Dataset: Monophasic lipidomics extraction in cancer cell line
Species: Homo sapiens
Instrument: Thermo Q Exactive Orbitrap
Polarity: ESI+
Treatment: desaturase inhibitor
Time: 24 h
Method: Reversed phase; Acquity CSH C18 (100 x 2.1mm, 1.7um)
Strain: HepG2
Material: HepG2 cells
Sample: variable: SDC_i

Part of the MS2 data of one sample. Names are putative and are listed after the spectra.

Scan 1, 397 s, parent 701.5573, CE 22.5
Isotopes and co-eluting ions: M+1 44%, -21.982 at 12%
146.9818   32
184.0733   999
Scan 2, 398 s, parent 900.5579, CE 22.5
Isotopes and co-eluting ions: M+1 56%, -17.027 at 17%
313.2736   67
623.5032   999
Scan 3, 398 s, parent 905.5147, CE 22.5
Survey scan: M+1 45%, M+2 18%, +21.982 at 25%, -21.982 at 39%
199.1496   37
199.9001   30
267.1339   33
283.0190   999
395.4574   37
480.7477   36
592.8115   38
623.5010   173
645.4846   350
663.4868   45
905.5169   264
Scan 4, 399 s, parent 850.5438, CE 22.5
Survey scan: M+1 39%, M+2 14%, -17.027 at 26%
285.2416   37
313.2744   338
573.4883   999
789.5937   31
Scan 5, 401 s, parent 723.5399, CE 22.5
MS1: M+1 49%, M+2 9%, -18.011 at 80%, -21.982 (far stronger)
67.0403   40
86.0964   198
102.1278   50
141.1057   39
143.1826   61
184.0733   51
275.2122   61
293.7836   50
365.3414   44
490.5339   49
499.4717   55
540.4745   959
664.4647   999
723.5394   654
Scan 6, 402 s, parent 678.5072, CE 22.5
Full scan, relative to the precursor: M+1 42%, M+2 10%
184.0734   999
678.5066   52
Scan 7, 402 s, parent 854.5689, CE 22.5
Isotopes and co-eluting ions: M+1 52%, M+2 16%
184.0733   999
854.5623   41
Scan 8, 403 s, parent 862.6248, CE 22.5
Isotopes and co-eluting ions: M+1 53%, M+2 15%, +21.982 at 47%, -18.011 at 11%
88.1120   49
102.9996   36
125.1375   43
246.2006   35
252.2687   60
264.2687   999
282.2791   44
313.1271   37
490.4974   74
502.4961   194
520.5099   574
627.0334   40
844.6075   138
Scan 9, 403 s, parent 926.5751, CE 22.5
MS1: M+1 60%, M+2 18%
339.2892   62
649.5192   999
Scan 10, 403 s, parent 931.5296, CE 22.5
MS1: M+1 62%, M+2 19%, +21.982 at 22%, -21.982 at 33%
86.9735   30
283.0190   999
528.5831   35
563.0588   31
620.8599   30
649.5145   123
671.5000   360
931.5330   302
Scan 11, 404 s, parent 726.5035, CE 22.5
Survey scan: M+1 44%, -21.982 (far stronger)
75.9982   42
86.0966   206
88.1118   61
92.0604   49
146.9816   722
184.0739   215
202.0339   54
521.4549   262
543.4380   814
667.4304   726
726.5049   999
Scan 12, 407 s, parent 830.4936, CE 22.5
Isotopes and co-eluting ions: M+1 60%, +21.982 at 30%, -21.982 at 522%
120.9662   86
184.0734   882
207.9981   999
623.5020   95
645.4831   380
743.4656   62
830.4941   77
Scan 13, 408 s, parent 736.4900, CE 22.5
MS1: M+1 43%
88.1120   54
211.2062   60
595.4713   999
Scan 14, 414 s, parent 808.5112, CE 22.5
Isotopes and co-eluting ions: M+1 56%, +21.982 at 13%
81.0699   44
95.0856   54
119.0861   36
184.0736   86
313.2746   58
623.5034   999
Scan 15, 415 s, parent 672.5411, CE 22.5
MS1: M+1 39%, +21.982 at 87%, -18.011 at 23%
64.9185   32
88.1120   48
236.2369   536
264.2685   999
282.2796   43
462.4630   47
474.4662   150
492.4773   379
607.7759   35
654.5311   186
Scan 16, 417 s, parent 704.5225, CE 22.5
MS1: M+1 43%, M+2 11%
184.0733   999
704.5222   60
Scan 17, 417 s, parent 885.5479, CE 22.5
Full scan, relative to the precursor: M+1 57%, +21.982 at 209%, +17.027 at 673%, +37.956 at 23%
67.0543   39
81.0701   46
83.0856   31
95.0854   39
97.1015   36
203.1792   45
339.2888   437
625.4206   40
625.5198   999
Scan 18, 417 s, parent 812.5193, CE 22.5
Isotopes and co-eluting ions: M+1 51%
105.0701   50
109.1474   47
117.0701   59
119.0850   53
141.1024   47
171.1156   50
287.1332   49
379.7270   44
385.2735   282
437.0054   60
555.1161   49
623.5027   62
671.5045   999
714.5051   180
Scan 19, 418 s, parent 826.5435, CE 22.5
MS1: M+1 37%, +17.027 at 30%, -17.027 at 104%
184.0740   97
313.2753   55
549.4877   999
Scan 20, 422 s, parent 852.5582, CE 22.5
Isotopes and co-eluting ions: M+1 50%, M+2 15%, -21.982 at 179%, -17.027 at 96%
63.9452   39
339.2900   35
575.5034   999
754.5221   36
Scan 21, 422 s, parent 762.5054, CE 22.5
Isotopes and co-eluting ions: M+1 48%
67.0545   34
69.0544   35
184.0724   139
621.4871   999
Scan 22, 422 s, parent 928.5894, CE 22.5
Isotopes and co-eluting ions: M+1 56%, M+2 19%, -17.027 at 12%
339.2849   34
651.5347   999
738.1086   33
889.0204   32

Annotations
1 (701.5573): Likely formula C39H77N2O6P ([M+H]+, ion C39H78N2O6P+).
Annotated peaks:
- 184.0733 C5H15NO4P+
2 (900.5579): phosphatidylinositol; PI 38:6; C47H79O13P; [M+NH4]+.
Annotated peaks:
- 313.2736 C19H37O3+
3 (905.5147): [M+Na]+ of PI 38:6, C47H79O13P.
Annotated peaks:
- 283.0190 C6H13NaO9P+
- 905.5169 precursor
4 (850.5438): phosphatidylinositol; PI 34:3; C43H77O13P; [M+NH4]+. Sum composition; the individual chains are not resolved.
Annotated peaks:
- 313.2744 C19H37O3+
- 573.4883 C37H65O4+
5 (723.5399): [M+Na]+ of SM 34:2;O2, C39H77N2O6P.
Annotated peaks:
- 86.0964 C5H12N+
- 102.1278 C6H16N+
- 365.3414 C24H45O2+
- 490.5339 C34H68N+
- 664.4647 C36H68NNaO6P+ (C3H9N lost)
- 723.5394 precursor
6 (678.5072): Likely formula C36H72NO8P ([M+H]+, ion C36H73NO8P+).
Annotated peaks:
- 184.0734 C5H15NO4P+
- 678.5066 precursor
7 (854.5689): Lipid: PC 42:10 (C50H80NO8P, [M+H]+).
Annotated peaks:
- 184.0733 C5H15NO4P+
- 854.5623 precursor
8 (862.6248): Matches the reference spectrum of Hex2Cer 18:1;O2/16:0: C46H87NO13, ion [M+H]+. Belongs to dihexosylceramide.
Annotated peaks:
- 252.2687 C17H34N+
- 264.2687 C18H34N+
- 282.2791 C18H36NO+
- 502.4961 C34H64NO+
- 520.5099 C34H66NO2+
9 (926.5751): Fragments are those of a phosphatidylinositol. Mass fits PI 40:7, C49H81O13P, as [M+NH4]+.
Annotated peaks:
- 339.2892 C21H39O3+
10 (931.5296): Likely formula C49H81O13P ([M+Na]+, ion C49H81NaO13P+). Likely class: Glycerophospholipids.
Annotated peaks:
- 283.0190 C6H13NaO9P+
- 931.5330 precursor
11 (726.5035): [M+Na]+ of PC 30:1, C38H74NO8P.
Annotated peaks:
- 86.0966 C5H12N+
- 88.1118 C5H14N+
- 146.9816 C2H5NaO4P+
- 667.4304 C35H65NaO8P+ (C3H9N lost)
- 726.5049 precursor
12 (830.4936): Likely formula C44H74NO10P ([M+Na]+, ion C44H74NNaO10P+). Likely class: Glycerophospholipids.
Annotated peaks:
- 207.9981 C3H8NNaO6P+
- 830.4941 precursor
13 (736.4900): Level 3: PE 36:6 | C41H70NO8P | [M+H]+.
Annotated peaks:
- 88.1120 C5H14N+
- 211.2062 C14H27O+
- 595.4713 C39H63O4+
14 (808.5112): Fragments are those of a phosphatidylserine. Mass fits PS 38:6, C44H74NO10P, as [M+H]+. Only the total of carbons and double bonds is known.
Annotated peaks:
- 81.0699 C6H9+
- 95.0856 C7H11+
- 313.2746 C19H37O3+
15 (672.5411): hexosylceramide; HexCer 32:1;O2; C38H73NO8; [M+H]+.
Annotated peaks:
- 88.1120 C5H14N+
- 236.2369 C16H30N+
- 264.2685 C18H34N+
- 282.2796 C18H36NO+
- 474.4662 C32H60NO+
- 492.4773 C32H62NO2+
- 654.5311 C38H72NO7+ (H2O lost)
16 (704.5225): Likely formula C38H74NO8P ([M+H]+, ion C38H75NO8P+). Likely class: Glycerophospholipids.
Annotated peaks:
- 184.0733 C5H15NO4P+
- 704.5222 precursor
17 (885.5479): Likely formula C47H81O13P ([M+H]+, ion C47H82O13P+). Likely class: Glycerophospholipids.
Annotated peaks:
- 81.0701 C6H9+
- 203.1792 C15H23+
- 339.2888 C21H39O3+
18 (812.5193): Fragments are those of a phosphatidylethanolamine. Mass fits PE 42:10, C47H74NO8P, as [M+H]+.
Annotated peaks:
- 105.0701 C8H9+
- 117.0701 C9H9+
- 119.0850 C9H11+
- 671.5045 C45H67O4+
19 (826.5435): [M+NH4]+ of PI 32:1, C41H77O13P (rule-based lipid annotation).
Annotated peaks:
- 313.2753 C19H37O3+
- 549.4877 C35H65O4+
20 (852.5582): Likely formula C43H79O13P ([M+NH4]+, ion C43H83NO13P+). Likely class: Glycerophospholipids.
Annotated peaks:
- 575.5034 C37H67O4+
21 (762.5054): The ion is C43H73NO8P+.
Annotated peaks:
- 184.0724 C5H15NO4P+
- 621.4871 C41H65O4+
22 (928.5894): PI 40:6, C49H83O13P, [M+NH4]+; phosphatidylinositol by its class-specific fragments.
